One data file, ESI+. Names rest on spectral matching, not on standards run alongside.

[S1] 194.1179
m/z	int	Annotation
95.0492	24	C6H7O+ (C5H9NO lost)
107.0492	44	C7H7O+ (C4H9NO lost)
113.9638	21
122.0602	32	C7H8NO+ (C4H8O lost)
123.0442	27	C7H7O2+ (C4H9N lost)
135.0441	564	C8H7O2+ (C3H9N lost)
136.0475	60
137.0471	31
139.0631	22
140.0707	40	C7H10NO2+ (C4H6 lost)
141.9707	18
150.0550	271	C8H8NO2+ (C3H8 lost)
166.0500	118
170.9730	27
172.9530	25
178.0499	393
181.0370	22
194.1176	999	C11H16NO2+ (precursor)
Which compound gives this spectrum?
Composition C11H16NO2+; not identified further. tR 1.0 min.

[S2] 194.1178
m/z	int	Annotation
93.0700	18
95.0492	18
107.0492	47	C7H7O+ (C4H9NO lost)
113.9637	22
122.0600	33	C7H8NO+ (C4H8O lost)
123.0442	22	C7H7O2+ (C4H9N lost)
132.0443	32	C8H6NO+ (C3H10O lost)
135.0441	527	C8H7O2+ (C3H9N lost)
136.0476	53
137.0473	32
139.0630	28
140.0705	46	C7H10NO2+ (C4H6 lost)
150.0551	279	C8H8NO2+ (C3H8 lost)
166.0499	47
170.9731	28
172.9530	26
178.0500	420
194.1176	999	C11H16NO2+ (precursor)
What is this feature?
Composition C11H16NO2+; not identified further. tR 1.1 min.

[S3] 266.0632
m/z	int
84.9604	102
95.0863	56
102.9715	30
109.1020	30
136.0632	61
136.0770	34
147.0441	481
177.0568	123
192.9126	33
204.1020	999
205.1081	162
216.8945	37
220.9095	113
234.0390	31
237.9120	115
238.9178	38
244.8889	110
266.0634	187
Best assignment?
No annotation. tR 1.1 min.

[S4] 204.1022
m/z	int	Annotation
86.0965	64
119.0491	28
147.0441	999	C9H7O2+ (C3H7N lost)
148.0474	121
204.1020	938	C12H14NO2+ (precursor)
Annotation?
Composition C12H14NO2+; not identified further. tR 0.7 min.

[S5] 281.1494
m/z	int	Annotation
107.0490	18	C7H7O+ (C7H14N2O3 lost)
133.0648	11	C9H9O+ (C5H12N2O3 lost)
134.0600	84	C8H8NO+ (C6H13NO3 lost)
135.0634	8
148.0756	10	C9H10NO+ (C5H11NO3 lost)
176.0706	31	C10H10NO2+ (C4H11NO2 lost)
235.1441	233	C13H19N2O2+ (CH2O2 lost)
236.1472	42
281.1491	999	C14H21N2O4+ (precursor)
Best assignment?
Best ion formula, uncertain: C14H21N2O4+. Class: Carboxylic acids and derivatives. tR 0.7 min.
Candidates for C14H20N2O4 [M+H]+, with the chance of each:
0.17 CCC(C)C(N=Cc1c(CO)cnc(C)c1O)C(=O)O
0.03 Val-Tyr, CC(C)C(N)C(=O)NC(Cc1ccc(O)cc1)C(=O)O
0.80 none of these

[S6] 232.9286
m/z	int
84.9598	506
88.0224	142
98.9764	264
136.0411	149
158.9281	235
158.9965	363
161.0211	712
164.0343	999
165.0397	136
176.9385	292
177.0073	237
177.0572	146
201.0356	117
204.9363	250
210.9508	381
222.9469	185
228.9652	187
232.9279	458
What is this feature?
Unknown. tR 1.0 min.

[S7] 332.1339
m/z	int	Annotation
79.0549	54	C6H7+
85.0286	529	C4H5O2+
86.0325	26
86.0971	30
91.0397	32
97.0285	142	C5H5O2+
105.0346	61
107.0502	63	C7H7O+
109.0294	33
123.0440	168	C7H7O2+
127.0406	183
135.0438	114	C8H7O2+ (C6H15NO6 lost)
145.0497	295	C6H9O4+ (C8H13NO4 lost)
153.0547	999	C8H9O3+ (C6H13NO5 lost)
154.0602	89
171.0645	35
180.0890	63
308.9044	28
Best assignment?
Ion C14H22NO8+, likely [M+NH4]+ of C14H18O8; structure open. tR 0.8 min.

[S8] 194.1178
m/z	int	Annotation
95.0491	20
107.0492	42	C7H7O+ (C4H9NO lost)
109.9590	23
113.9641	20
122.0601	31	C7H8NO+ (C4H8O lost)
123.0442	24	C7H7O2+ (C4H9N lost)
132.0445	46	C8H6NO+ (C3H10O lost)
135.0441	517	C8H7O2+ (C3H9N lost)
136.0476	54
137.0475	36
139.0627	21
140.0707	46	C7H10NO2+ (C4H6 lost)
150.0551	263	C8H8NO2+ (C3H8 lost)
158.9966	20
166.0499	46
170.9734	28
178.0499	382
194.1176	999	C11H16NO2+ (precursor)
Best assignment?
Composition C11H16NO2+; not identified further. tR 1.2 min.

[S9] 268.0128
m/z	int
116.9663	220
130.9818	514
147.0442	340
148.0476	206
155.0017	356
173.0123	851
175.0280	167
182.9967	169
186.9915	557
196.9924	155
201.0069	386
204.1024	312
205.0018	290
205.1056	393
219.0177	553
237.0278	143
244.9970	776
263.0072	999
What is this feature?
No confident match or formula. tR 0.7 min.

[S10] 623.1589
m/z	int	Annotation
161.0211	44	C7H6NaO3+
185.0421	315	C6H10NaO5+
186.0454	21
323.0735	999	C13H16NaO8+
324.0768	166
325.0777	20
What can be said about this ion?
Composition C26H32NaO16+; not identified further. Class: Organooxygen compounds. tR 0.9 min.

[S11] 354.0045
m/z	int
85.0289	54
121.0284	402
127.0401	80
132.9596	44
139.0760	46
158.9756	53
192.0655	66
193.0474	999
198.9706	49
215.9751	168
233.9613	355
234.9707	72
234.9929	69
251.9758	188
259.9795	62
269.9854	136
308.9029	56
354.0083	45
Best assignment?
No annotation. tR 0.8 min.

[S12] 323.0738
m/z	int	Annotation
116.0705	17
161.0210	116	C7H6NaO3+ (C6H10O5 lost)
185.0421	793	C6H10NaO5+ (C7H6O3 lost)
186.0457	63
323.0736	999	C13H16NaO8+ (precursor)
What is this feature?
Ion C13H16NaO8+, likely [M+Na]+ of C13H16O8; structure open. tR 0.9 min.
Candidates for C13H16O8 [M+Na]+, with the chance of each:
0.04 1-(4-Hydroxybenzoyl)glucose, O=C(OC1OC(CO)C(O)C(O)C1O)c1ccc(O)cc1
0.04 Benzoic acid + 1O, O-Hex, O=C(O)c1ccccc1OC1OC(CO)C(O)C(O)C1O
0.03 glucosyl salicylate, O=C(OC1OC(CO)C(O)C(O)C1O)c1ccccc1O
0.89 none of these

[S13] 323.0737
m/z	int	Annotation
161.0210	161	C7H6NaO3+ (C6H10O5 lost)
185.0421	924	C6H10NaO5+ (C7H6O3 lost)
186.0455	75
323.0735	999	C13H16NaO8+ (precursor)
What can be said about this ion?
Ion C13H16NaO8+, likely [M+Na]+ of C13H16O8; structure open. tR 0.9 min.
Candidates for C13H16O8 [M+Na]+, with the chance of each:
0.04 1-(4-Hydroxybenzoyl)glucose, O=C(OC1OC(CO)C(O)C(O)C1O)c1ccc(O)cc1
0.04 Benzoic acid + 1O, O-Hex, O=C(O)c1ccccc1OC1OC(CO)C(O)C(O)C1O
0.03 glucosyl salicylate, O=C(OC1OC(CO)C(O)C(O)C1O)c1ccccc1O
0.89 none of these

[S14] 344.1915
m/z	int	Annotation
85.0285	86	C4H5O2+
89.0598	124	C4H9O2+
103.0754	664	C5H11O2+
104.0798	35
121.0294	26
127.0401	24
133.0857	87	C6H13O3+
136.0408	25
145.0509	25
164.0364	126
165.1122	999	C7H17O4+ (C6H13NO5 lost)
166.1155	91
Best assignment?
Ion C13H30NO9+, likely [M+NH4]+ of C13H26O9; structure open. Class: Organooxygen compounds. tR 0.7 min.
Candidates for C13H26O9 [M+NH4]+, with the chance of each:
0.20 COCCOCCOCCOC1OC(CO)C(O)C(O)C1O (in silico)
0.80 none of these

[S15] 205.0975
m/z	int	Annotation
118.0651	102	C8H8N+ (C3H5NO2 lost)
132.0808	52	C9H10N+ (C2H3NO2 lost)
144.0809	129	C10H10N+ (CH3NO2 lost)
146.0601	848	C9H8NO+ (C2H5NO lost)
147.0636	105
159.0918	83	C10H11N2+ (CH2O2 lost)
166.0500	35
170.0602	50	C11H8NO+ (H2O + NH3 lost)
188.0706	999	C11H10NO2+ (NH3 lost)
189.0740	158
Best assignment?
Neutral formula C11H12N2O2 ([M+H]+); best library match Tryptophan, SMILES NC(Cc1c[nH]c2ccccc12)C(=O)O. The spectrum does not separate it from O=C(O)CNCc1c[nH]c2ccccc12. Compound class: Organoheterocyclic compounds / Indoles and derivatives. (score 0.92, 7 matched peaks). tR 1.1 min.

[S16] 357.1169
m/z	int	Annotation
81.0340	20
85.0291	31
179.0359	23
195.0629	999	C8H12NaO4+ (C6H10O5 lost)
196.0692	89
213.7706	20
357.1158	474	C14H22NaO9+ (precursor)
Best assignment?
Ion C14H22NaO9+, likely [M+Na]+ of C14H22O9; structure open. tR 0.9 min.

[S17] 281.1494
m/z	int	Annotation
107.0491	18	C7H7O+ (C7H14N2O3 lost)
133.0648	11	C9H9O+ (C5H12N2O3 lost)
134.0600	90	C8H8NO+ (C6H13NO3 lost)
135.0636	7
148.0758	9
176.0705	33	C10H10NO2+ (C4H11NO2 lost)
235.1441	239	C13H19N2O2+ (CH2O2 lost)
236.1472	44
281.1491	999	C14H21N2O4+ (precursor)
Identity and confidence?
Best ion formula, uncertain: C14H21N2O4+. Class: Carboxylic acids and derivatives. tR 0.7 min.
Candidates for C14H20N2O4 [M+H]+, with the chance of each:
0.17 CCC(C)C(N=Cc1c(CO)cnc(C)c1O)C(=O)O
0.03 Val-Tyr, CC(C)C(N)C(=O)NC(Cc1ccc(O)cc1)C(=O)O
0.80 none of these

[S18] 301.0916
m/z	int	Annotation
85.0286	54	C4H5O2+
95.0492	205	C6H7O+
100.0758	30
102.0914	85
121.0284	122	C7H5O2+ (C6H12O6 lost)
123.1170	20
139.0390	999	C7H7O3+ (C6H10O5 lost)
140.0422	85
244.0578	20
Which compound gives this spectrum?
Ion C13H17O8+, likely [M+H]+ of C13H16O8; structure open. Class: Organooxygen compounds. tR 0.8 min.
Candidates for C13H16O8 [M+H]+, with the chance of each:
0.10 Benzoic acid + 1O, O-Hex, O=C(O)c1ccc(OC2OC(CO)C(O)C(O)C2O)cc1
0.09 1-(4-Hydroxybenzoyl)glucose, O=C(OC1OC(CO)C(O)C(O)C1O)c1ccc(O)cc1
0.81 none of these

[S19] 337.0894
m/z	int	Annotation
141.0024	58	C2H5O7+ (C12H13NaO lost)
157.0283	47
175.0392	100	C10H7O3+ (C4H11NaO5 lost)
177.0523	236	C8H10NaO3+ (C6H8O5 lost)
185.0421	999	C6H10NaO5+ (C8H8O3 lost)
186.0483	90
337.0890	884	C14H18NaO8+ (precursor)
Annotation?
Ion C14H18NaO8+, likely [M+Na]+ of C14H18O8; structure open. tR 0.9 min.

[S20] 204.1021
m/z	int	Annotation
86.0965	30
119.0492	27
147.0441	999	C9H7O2+ (C3H7N lost)
148.0474	120
204.1020	857	C12H14NO2+ (precursor)
What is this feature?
Composition C12H14NO2+; not identified further. tR 0.8 min.

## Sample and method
Organism or sample type: Zea mays
Mass spectrometer: Q-Exactive
Preparation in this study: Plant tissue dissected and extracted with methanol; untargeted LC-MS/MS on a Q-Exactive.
Treatment: untreated control
Material: corn plant tissue
Extract: methanol
Dataset: Corn-Bacillus Interaction V
